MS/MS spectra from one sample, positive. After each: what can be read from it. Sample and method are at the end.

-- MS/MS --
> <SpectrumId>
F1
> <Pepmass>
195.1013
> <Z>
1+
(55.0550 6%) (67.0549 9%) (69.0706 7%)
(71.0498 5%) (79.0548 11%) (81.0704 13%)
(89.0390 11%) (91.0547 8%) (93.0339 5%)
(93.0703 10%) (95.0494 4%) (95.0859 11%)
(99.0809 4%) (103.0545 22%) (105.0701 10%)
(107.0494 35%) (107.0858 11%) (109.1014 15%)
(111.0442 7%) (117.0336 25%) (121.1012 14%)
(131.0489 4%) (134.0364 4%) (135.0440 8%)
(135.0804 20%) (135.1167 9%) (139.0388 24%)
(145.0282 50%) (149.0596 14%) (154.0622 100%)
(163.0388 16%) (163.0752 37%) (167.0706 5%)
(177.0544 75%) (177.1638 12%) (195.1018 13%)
C11H15O3+; most likely C11H14O3 as [M+H]+. No structure assigned. (p = 0.94). CE 27.5.
Fragment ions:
  55.0550 C4H7+
  67.0549 C5H7+
  69.0706 C5H9+
  71.0498 C4H7O+
  79.0548 C6H7+
  81.0704 C6H9+
  89.0390 C7H5+
  91.0547 C7H7+
  93.0339 C6H5O+
  93.0703 C7H9+
  95.0494 C6H7O+
  95.0859 C7H11+
  99.0809 C6H11O+ loss of C5H4O2
  103.0545 C8H7+ loss of C3H8O3
  105.0701 C8H9+ loss of C3H6O3
  107.0494 C7H7O+ loss of C4H8O2
  107.0858 C8H11+ loss of C3H4O3
  109.1014 C8H13+ loss of C3H2O3
  111.0442 C6H7O2+ loss of C5H8O
  117.0336 C8H5O+ loss of C3H10O2
  121.1012 C9H13+ loss of C2H2O3
  131.0489 C9H7O+ loss of C2H8O2
  135.0440 C8H7O2+ loss of C3H8O
  135.0804 C9H11O+ loss of C2H4O2
  139.0388 C7H7O3+ loss of C4H8
  149.0596 C9H9O2+ loss of C2H6O
  154.0622 C8H10O3+•
  163.0752 C10H11O2+ loss of CH4O
  167.0706 C9H11O3+ loss of C2H4
  195.1018 C11H15O3+ precursor
Possible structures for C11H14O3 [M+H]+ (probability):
  Methoxyeugenol, C=CCc1cc(OC)c(O)c(OC)c1, p=0.49
  other, p=0.51

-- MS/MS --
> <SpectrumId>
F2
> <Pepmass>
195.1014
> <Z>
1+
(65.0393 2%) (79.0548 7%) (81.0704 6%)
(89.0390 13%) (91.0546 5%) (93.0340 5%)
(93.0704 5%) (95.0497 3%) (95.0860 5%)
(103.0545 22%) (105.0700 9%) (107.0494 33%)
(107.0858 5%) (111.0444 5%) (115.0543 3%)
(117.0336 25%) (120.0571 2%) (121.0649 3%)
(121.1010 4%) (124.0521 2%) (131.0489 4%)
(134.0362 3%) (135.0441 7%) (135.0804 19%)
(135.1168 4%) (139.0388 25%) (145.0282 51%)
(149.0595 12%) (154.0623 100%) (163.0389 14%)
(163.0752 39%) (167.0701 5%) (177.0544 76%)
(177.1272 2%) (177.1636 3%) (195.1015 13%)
C11H15O3+; most likely C11H14O3 as [M+H]+. No structure assigned. (p = 0.95). CE 27.5.
Fragment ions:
  79.0548 C6H7+
  81.0704 C6H9+
  89.0390 C7H5+
  91.0546 C7H7+
  93.0340 C6H5O+
  93.0704 C7H9+
  95.0860 C7H11+
  103.0545 C8H7+ loss of C3H8O3
  105.0700 C8H9+ loss of C3H6O3
  107.0494 C7H7O+ loss of C4H8O2
  107.0858 C8H11+ loss of C3H4O3
  111.0444 C6H7O2+ loss of C5H8O
  117.0336 C8H5O+ loss of C3H10O2
  131.0489 C9H7O+ loss of C2H8O2
  135.0441 C8H7O2+ loss of C3H8O
  135.0804 C9H11O+ loss of C2H4O2
  139.0388 C7H7O3+ loss of C4H8
  149.0595 C9H9O2+ loss of C2H6O
  154.0623 C8H10O3+•
  163.0752 C10H11O2+ loss of CH4O
  167.0701 C9H11O3+ loss of C2H4
  195.1015 C11H15O3+ precursor
Possible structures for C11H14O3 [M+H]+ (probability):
  Methoxyeugenol, C=CCc1cc(OC)c(O)c(OC)c1, p=0.49
  other, p=0.51

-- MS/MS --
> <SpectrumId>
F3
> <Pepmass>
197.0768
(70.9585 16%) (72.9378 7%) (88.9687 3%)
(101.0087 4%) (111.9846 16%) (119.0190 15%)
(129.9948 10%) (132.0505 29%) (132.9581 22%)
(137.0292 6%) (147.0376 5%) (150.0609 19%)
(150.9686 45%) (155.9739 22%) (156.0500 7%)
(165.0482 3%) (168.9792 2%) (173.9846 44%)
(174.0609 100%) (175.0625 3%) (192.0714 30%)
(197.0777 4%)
Unknown. CE 27.5.

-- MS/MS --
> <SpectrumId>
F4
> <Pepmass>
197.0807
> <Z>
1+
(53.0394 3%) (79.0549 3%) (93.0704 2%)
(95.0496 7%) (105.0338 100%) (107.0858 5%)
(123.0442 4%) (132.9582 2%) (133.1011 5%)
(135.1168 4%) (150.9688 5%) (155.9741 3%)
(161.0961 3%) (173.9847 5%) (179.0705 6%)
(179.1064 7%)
C10H13O4+; most likely C10H12O4 as [M+H]+. No structure assigned. Class: Benzene and substituted derivatives. (p = 1.00). CE 27.5.
Fragment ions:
  95.0496 C6H7O+
  105.0338 C7H5O+ loss of C3H8O3
  107.0858 C8H11+ loss of C2H2O4
  123.0442 C7H7O2+ loss of C3H6O2
  179.0705 C10H11O3+ loss of H2O
Possible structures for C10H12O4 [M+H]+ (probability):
  2,3-dihydroxypropyl benzoate, O=C(OCC(O)CO)c1ccccc1, p=0.22
  other, p=0.78

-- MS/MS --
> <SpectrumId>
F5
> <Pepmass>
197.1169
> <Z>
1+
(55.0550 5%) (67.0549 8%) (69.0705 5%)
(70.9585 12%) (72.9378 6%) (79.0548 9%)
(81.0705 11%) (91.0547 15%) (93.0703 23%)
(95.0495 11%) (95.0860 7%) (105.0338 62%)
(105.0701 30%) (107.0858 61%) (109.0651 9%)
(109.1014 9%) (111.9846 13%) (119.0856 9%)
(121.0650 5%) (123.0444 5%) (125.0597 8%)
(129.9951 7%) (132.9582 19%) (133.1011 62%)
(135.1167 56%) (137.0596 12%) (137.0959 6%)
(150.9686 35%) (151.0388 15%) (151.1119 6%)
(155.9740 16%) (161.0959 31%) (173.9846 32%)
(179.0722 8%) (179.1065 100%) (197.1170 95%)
[M+H]+ of C11H16O3. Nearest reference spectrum Loliolide, CC1(C)CC(O)CC2(C)OC(=O)C=C12; the fit is partial, so an isomer is as likely. CE 27.5.
Fragment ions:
  79.0548 C6H7+
  81.0705 C6H9+
  91.0547 C7H7+
  93.0703 C7H9+
  95.0495 C6H7O+
  95.0860 C7H11+
  105.0701 C8H9+ loss of C3H8O3
  107.0858 C8H11+ loss of C3H6O3
  109.0651 C7H9O+ loss of C4H8O2
  109.1014 C8H13+ loss of C3H4O3
  119.0856 C9H11+ loss of C2H6O3
  121.0650 C8H9O+ loss of C3H8O2
  123.0444 C7H7O2+ loss of C4H10O
  133.1011 C10H13+ loss of CH2O2 + H2O
  135.1167 C10H15+ loss of CH2O3
  137.0596 C8H9O2+ loss of C3H8O
  137.0959 C9H13O+ loss of C2H4O2
  151.1119 C10H15O+ loss of CH2O2
  161.0959 C11H13O+ loss of 2 H2O
  179.1065 C11H15O2+ loss of H2O
  197.1170 C11H17O3+ precursor

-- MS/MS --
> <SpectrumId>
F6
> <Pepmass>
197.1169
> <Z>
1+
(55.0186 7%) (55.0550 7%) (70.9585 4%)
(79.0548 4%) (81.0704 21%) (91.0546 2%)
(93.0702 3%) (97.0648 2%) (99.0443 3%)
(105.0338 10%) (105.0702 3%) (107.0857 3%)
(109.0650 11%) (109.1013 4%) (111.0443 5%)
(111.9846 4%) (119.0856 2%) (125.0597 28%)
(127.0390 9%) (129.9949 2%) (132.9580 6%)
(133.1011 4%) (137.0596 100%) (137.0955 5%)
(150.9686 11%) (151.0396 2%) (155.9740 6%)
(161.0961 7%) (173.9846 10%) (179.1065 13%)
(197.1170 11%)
The ion is C11H17O3+. (p = 1.00). CE 27.5.
Fragment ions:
  55.0186 C3H3O+
  55.0550 C4H7+
  81.0704 C6H9+
  105.0338 C7H5O+ loss of C4H12O2
  109.0650 C7H9O+ loss of C4H8O2
  111.0443 C6H7O2+ loss of C5H10O
  125.0597 C7H9O2+ loss of C4H8O
  127.0390 C6H7O3+ loss of C5H10
  133.1011 C10H13+ loss of CH2O2 + H2O
  137.0596 C8H9O2+ loss of C3H8O
  137.0955 C9H13O+ loss of C2H4O2
  161.0961 C11H13O+ loss of 2 H2O
  179.1065 C11H15O2+ loss of H2O
  197.1170 C11H17O3+ precursor

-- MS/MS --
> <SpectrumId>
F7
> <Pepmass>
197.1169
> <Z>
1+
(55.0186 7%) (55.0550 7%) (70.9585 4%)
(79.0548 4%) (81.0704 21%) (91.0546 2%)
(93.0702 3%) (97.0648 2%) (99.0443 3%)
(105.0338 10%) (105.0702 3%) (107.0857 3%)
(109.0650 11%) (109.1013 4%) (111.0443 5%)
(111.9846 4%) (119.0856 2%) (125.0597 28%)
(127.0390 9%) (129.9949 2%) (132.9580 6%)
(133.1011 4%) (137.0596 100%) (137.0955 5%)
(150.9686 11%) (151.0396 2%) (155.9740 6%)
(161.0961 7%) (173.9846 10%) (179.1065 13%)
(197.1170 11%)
The ion is C11H17O3+. (p = 1.00). CE 27.5.
Fragment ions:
  55.0186 C3H3O+
  55.0550 C4H7+
  81.0704 C6H9+
  105.0338 C7H5O+ loss of C4H12O2
  109.0650 C7H9O+ loss of C4H8O2
  111.0443 C6H7O2+ loss of C5H10O
  125.0597 C7H9O2+ loss of C4H8O
  127.0390 C6H7O3+ loss of C5H10
  133.1011 C10H13+ loss of CH2O2 + H2O
  137.0596 C8H9O2+ loss of C3H8O
  137.0955 C9H13O+ loss of C2H4O2
  161.0961 C11H13O+ loss of 2 H2O
  179.1065 C11H15O2+ loss of H2O
  197.1170 C11H17O3+ precursor

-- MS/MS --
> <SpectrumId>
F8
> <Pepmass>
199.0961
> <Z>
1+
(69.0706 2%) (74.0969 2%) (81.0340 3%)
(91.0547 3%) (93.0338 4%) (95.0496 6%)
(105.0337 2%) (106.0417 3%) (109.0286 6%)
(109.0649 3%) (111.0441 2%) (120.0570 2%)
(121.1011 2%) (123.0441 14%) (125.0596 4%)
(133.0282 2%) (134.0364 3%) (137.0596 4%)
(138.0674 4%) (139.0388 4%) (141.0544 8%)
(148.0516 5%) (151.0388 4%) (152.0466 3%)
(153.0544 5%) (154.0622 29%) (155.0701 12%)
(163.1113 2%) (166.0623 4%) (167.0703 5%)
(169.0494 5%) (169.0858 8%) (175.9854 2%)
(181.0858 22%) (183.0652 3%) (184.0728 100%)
Best formula C10H14O4 as [M+H]+; not identified further. CE 27.5.
Fragment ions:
  93.0338 C6H5O+
  95.0496 C6H7O+
  109.0286 C6H5O2+ loss of C4H10O2
  123.0441 C7H7O2+ loss of C3H8O2
  137.0596 C8H9O2+ loss of C2H6O2
  141.0544 C7H9O3+ loss of C3H6O
  151.0388 C8H7O3+ loss of C2H8O
  153.0544 C8H9O3+ loss of C2H6O
  154.0622 C8H10O3+•
  155.0701 C8H11O3+ loss of C2H4O
  167.0703 C9H11O3+ loss of CH4O
  169.0494 C8H9O4+ loss of C2H6
  169.0858 C9H13O3+ loss of CH2O
  181.0858 C10H13O3+ loss of H2O
  184.0728 C9H12O4+•
